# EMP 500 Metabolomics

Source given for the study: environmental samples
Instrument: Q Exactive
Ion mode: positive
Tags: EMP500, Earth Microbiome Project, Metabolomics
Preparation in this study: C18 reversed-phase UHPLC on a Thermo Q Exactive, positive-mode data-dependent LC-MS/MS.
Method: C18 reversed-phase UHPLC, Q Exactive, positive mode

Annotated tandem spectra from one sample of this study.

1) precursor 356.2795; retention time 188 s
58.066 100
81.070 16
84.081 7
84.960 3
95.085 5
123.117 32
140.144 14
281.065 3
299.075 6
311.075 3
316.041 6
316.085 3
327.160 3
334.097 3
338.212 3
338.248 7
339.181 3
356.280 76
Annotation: C20H38NO4+; most likely C20H37NO4 as [M+H]+. No structure assigned. Confidence 0.96.
Annotated peaks: 58.066: C3H8N+ | 81.070: C6H9+ | 84.081: C5H10N+ | 95.085: C7H11+ | 123.117: C9H15+ | 140.144: C9H18N+ | 356.280: C20H38NO4+ precursor
Candidates for C20H37NO4 [M+H]+, with the chance of each: COC(=O)CCCCCCCCC(=O)OC1CC(C)(C)NC(C)(C)C1 (in silico) (11%) | CCC(C)(CC(C)(C)C(=O)OC)C(=O)OC1CC(C)(C)NC(C)(C)C1 (3%) | other (86%)

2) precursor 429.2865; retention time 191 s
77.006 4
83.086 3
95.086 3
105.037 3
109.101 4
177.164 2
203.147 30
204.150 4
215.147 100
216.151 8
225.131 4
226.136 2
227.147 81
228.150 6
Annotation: Unknown.

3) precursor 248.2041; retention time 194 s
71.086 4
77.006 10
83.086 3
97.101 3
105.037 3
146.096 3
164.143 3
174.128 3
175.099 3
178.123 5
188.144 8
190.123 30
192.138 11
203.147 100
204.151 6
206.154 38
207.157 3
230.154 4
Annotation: Unassigned.

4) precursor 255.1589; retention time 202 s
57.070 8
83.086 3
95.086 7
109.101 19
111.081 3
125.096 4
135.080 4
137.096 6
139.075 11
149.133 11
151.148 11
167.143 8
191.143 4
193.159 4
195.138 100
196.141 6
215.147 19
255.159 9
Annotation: The ion is C14H23O4+. Confidence 0.99.
Annotated peaks: 57.070: C4H9+ (loss of C10H14O4) | 95.086: C7H11+ (loss of C7H12O4) | 109.101: C8H13+ (loss of C6H10O4) | 125.096: C8H13O+ (loss of C6H10O3) | 137.096: C9H13O+ (loss of C5H10O3) | 139.075: C8H11O2+ (loss of C6H12O2) | 149.133: C11H17+ (loss of C3H6O4) | 151.148: C11H19+ (loss of C3H4O4) | 167.143: C11H19O+ (loss of C3H4O3) | 191.143: C13H19O+ (loss of CH2O2 + H2O) | 195.138: C12H19O2+ (loss of C2H4O2) | 255.159: C14H23O4+ precursor

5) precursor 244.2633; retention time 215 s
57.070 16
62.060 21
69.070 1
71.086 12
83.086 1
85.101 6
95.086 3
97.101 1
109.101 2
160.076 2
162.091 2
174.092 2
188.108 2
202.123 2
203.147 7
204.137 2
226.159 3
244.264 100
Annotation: C15H34NO+; most likely C15H33NO as [M+H]+. No structure assigned. Confidence 0.91.
Annotated peaks: 57.070: C4H9+ (loss of C11H25NO) | 62.060: C2H8NO+ (loss of C13H26) | 69.070: C5H9+ (loss of C10H25NO) | 71.086: C5H11+ (loss of C10H23NO) | 83.086: C6H11+ (loss of C9H23NO) | 85.101: C6H13+ (loss of C9H21NO) | 95.086: C7H11+ (loss of C8H23NO) | 97.101: C7H13+ (loss of C8H21NO) | 109.101: C8H13+ (loss of C7H21NO) | 244.264: C15H34NO+ precursor
Candidates for C15H33NO [M+H]+, with the chance of each: 2-(tridecan-2-ylamino)ethanol, CCCCCCCCCCCC(C)NCCO (14%) | other (86%)

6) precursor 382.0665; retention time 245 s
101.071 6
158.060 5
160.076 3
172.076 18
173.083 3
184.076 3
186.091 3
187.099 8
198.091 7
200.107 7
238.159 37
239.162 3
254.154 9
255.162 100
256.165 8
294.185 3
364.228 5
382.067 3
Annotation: No annotation.

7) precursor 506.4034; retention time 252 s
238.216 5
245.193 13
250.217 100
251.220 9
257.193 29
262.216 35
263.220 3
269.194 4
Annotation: Not annotated.

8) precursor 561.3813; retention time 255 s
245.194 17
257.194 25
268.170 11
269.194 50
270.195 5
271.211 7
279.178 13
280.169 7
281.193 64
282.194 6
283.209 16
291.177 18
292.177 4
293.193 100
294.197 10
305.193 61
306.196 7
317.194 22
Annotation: Unknown.

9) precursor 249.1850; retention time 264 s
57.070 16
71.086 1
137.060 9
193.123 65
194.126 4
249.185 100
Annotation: The ion is C16H25O2+. Confidence 1.00.
Annotated peaks: 57.070: C4H9+ (loss of C12H16O2) | 137.060: C8H9O2+ (loss of C8H16) | 193.123: C12H17O2+ (loss of C4H8) | 249.185: C16H25O2+ precursor

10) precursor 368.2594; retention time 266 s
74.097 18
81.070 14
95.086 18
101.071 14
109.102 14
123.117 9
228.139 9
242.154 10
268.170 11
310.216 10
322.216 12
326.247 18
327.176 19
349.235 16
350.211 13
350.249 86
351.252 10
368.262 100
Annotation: Unknown.

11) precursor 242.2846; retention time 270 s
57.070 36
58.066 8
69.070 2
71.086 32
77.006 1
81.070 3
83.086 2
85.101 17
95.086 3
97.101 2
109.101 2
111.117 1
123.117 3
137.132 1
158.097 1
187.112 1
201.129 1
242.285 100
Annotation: The ion is C16H36N+. Likely class: Organonitrogen compounds. Confidence 1.00.
Annotated peaks: 57.070: C4H9+ (loss of C12H27N) | 58.066: C3H8N+ (loss of C13H28) | 69.070: C5H9+ (loss of C11H27N) | 71.086: C5H11+ (loss of C11H25N) | 83.086: C6H11+ (loss of C10H25N) | 85.101: C6H13+ (loss of C10H23N) | 97.101: C7H13+ (loss of C9H23N) | 242.285: C16H36N+ precursor

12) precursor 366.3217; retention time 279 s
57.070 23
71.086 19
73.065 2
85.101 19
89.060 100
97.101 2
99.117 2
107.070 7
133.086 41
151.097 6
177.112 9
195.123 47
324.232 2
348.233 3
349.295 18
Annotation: C19H44NO5+; most likely C19H40O5 as [M+NH4]+. No structure assigned. Likely class: Organooxygen compounds. Confidence 1.00.
Annotated peaks: 57.070: C4H9+ | 71.086: C5H11+ | 85.101: C6H13+ | 107.070: C4H11O3+ | 151.097: C6H15O4+ | 195.123: C8H19O5+ (loss of C11H25N) | 349.295: C19H41O5+ (loss of NH3)
Candidates for C19H40O5 [M+NH4]+, with the chance of each: 2-[2-[2-(2-undecoxyethoxy)ethoxy]ethoxy]ethanol, CCCCCCCCCCCOCCOCCOCCOCCO (50%) | 2-[2-[2-[2-(9-methyldecoxy)ethoxy]ethoxy]ethoxy]ethanol, CC(C)CCCCCCCCOCCOCCOCCOCCO (4%) | other (46%)
